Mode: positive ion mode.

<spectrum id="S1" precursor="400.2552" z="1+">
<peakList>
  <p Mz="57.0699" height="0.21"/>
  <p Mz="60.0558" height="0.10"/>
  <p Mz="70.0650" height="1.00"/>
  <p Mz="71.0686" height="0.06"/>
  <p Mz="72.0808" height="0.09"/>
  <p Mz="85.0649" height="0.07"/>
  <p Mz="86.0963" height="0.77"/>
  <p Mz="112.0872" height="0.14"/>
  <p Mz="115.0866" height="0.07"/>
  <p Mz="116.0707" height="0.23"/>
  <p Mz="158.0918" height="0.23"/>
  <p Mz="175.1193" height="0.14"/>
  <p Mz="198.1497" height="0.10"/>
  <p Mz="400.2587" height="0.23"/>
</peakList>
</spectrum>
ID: Fragments: 116.0707 C5H10NO2+, 86.0963 C5H12N+, 70.0650 C4H8N+. Likely formula C18H33N5O5 ([M+H]+, ion C18H34N5O5+). Class: Carboxylic acids and derivatives. (p = 0.95). Observed at 1.9 min. Energy setting: 50.

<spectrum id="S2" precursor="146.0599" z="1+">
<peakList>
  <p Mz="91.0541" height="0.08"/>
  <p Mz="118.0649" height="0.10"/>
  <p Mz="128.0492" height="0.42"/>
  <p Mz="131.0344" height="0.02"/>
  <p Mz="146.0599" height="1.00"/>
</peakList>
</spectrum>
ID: Peaks explained: 128.0492 C9H6N+, 118.0649 C8H8N+, 91.0541 C7H7+. Composition C9H8NO+; not identified further. Possibly formed in the source. (p = 1.00). Observed at 7.1 min. Energy setting: 50.

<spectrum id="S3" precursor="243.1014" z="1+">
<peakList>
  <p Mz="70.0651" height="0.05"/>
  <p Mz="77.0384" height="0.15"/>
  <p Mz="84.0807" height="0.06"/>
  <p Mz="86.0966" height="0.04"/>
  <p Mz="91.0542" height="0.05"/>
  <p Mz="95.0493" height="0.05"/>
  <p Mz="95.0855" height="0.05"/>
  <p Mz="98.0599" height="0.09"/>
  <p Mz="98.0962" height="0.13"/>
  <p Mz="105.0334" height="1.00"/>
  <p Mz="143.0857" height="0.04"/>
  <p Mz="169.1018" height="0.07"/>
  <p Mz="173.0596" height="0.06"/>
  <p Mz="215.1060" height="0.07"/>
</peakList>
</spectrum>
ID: Assigned ions: 215.1060 C14H15O2+, 169.1018 C13H13+, 105.0334 C7H5O+, 77.0384 C6H5+. Composition C15H15O3+; not identified further. (p = 1.00). Observed at 0.7 min. Energy setting: 50.

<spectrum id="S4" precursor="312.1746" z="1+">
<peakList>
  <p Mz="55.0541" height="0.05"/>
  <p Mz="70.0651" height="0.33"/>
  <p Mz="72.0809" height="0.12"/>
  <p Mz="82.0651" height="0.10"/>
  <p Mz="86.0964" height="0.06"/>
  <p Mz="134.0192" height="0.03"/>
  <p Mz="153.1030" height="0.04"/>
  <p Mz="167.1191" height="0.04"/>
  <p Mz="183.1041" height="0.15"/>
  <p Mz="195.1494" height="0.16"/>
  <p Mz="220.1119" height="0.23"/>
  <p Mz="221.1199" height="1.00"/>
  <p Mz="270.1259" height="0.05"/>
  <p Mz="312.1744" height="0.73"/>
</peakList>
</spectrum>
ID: Assigned ions: 220.1119 C16H14N+, 70.0651 C4H8N+. The ion is best explained as C23H22N+. Observed at 0.8 min. Energy setting: 50.

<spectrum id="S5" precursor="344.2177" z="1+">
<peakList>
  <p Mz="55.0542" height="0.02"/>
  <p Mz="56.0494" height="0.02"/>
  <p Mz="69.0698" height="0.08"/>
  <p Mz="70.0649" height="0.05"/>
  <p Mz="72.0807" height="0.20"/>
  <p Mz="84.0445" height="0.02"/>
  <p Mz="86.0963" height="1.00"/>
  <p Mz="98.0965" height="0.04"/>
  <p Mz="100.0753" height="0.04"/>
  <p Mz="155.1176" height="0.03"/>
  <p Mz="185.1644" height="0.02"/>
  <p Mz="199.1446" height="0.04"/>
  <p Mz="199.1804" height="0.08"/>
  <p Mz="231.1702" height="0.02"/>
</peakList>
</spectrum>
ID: Likely formula C16H29N3O5 ([M+H]+, ion C16H30N3O5+). (p = 0.96). Observed at 1.6 min. Energy setting: 50.

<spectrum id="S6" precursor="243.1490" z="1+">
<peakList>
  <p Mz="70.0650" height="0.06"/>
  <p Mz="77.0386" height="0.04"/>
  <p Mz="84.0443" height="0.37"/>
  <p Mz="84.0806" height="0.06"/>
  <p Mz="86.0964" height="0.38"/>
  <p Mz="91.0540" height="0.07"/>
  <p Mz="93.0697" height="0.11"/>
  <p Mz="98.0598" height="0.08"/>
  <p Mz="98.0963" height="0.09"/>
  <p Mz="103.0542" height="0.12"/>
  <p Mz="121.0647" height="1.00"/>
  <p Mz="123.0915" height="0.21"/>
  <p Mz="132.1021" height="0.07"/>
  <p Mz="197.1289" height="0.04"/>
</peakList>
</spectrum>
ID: Fragment formulas: 123.0915 C7H11N2+, 121.0647 C8H9O+, 103.0542 C8H7+, 93.0697 C7H9+, 86.0964 C5H12N+, 84.0443 C4H6NO+. Composition C15H19N2O+; not identified further. (p = 0.99). Observed at 1.6 min. Energy setting: 50.

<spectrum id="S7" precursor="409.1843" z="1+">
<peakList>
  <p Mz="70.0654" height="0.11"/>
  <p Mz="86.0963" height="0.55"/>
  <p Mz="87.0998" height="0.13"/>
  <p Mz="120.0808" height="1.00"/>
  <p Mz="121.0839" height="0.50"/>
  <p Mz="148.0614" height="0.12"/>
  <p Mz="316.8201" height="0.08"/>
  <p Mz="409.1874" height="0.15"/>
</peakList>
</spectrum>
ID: Likely formula C17H30N4O5 ([M+K]+, ion C17H30KN4O5+). Class: Polypeptides. Another ion of the same compound would help confirm this. (p = 0.90). Observed at 5.0 min. Energy setting: 50.

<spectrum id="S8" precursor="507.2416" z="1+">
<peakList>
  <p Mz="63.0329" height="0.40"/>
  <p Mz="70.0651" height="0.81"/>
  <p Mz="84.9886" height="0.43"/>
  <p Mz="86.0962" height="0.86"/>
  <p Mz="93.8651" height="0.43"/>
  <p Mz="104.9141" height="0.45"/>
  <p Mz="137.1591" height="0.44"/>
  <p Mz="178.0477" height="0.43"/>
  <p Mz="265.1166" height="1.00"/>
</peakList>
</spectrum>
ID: Composition C22H36N4NaO8+; not identified further. Another ion of the same compound would help confirm this. (p = 0.96). Observed at 2.0 min. Energy setting: 50.

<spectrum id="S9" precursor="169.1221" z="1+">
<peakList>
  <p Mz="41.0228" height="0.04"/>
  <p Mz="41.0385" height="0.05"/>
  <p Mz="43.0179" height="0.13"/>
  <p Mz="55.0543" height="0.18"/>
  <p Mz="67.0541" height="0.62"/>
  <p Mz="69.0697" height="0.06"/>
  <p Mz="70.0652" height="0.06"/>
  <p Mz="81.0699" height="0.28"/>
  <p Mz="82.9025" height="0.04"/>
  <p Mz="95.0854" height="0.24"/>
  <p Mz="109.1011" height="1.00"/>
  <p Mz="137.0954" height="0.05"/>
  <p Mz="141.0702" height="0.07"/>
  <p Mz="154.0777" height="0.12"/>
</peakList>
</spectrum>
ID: Assigned ions: 109.1011 C8H13+, 67.0541 C5H7+. Composition C10H17O2+; not identified further. (p = 1.00). Observed at 0.8 min. Energy setting: 50.

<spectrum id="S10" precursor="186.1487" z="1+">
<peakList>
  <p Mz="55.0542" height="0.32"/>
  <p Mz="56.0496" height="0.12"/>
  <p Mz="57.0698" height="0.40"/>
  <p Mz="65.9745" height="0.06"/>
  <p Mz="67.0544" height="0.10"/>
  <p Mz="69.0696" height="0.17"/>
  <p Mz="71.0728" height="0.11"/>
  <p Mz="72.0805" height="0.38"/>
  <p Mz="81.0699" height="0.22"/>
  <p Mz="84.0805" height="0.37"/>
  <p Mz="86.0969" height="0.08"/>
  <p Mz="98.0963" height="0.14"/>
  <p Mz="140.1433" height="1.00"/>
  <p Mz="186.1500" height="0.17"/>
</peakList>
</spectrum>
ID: Composition C10H20NO2+; not identified further. Class: Carboxylic acids and derivatives. (p = 1.00). Observed at 0.8 min. Energy setting: 50.

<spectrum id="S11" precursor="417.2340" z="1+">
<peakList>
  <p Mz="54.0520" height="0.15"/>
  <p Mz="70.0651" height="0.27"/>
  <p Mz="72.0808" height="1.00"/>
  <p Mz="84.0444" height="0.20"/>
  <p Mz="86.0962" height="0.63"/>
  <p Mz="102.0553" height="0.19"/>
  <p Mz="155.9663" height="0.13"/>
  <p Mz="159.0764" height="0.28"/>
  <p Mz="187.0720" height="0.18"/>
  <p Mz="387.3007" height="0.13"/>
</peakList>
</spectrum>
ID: Likely formula C18H32N4O7 ([M+H]+, ion C18H33N4O7+). (p = 0.94). Observed at 6.9 min. Energy setting: 50.

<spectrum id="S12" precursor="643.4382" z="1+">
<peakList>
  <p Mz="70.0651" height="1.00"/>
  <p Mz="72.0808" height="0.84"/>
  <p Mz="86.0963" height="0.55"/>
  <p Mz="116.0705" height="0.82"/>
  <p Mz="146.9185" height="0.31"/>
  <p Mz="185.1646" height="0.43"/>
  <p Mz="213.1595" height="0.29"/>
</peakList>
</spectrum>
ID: Fragments: 116.0705 C5H10NO2+, 86.0963 C5H12N+, 72.0808 C4H10N+, 70.0651 C4H8N+. Formula C31H58N6O8 ([M+H]+), rings plus double bonds: 6. No structure assigned. Observed at 3.4 min. Energy setting: 50.

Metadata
Source: Escherichia coli
Instrument: Thermo Orbitrap Exploris 240
Time: 2 h
Material: culture supernatant
Strain: clinical isolate
Treatment: untreated growth control
Data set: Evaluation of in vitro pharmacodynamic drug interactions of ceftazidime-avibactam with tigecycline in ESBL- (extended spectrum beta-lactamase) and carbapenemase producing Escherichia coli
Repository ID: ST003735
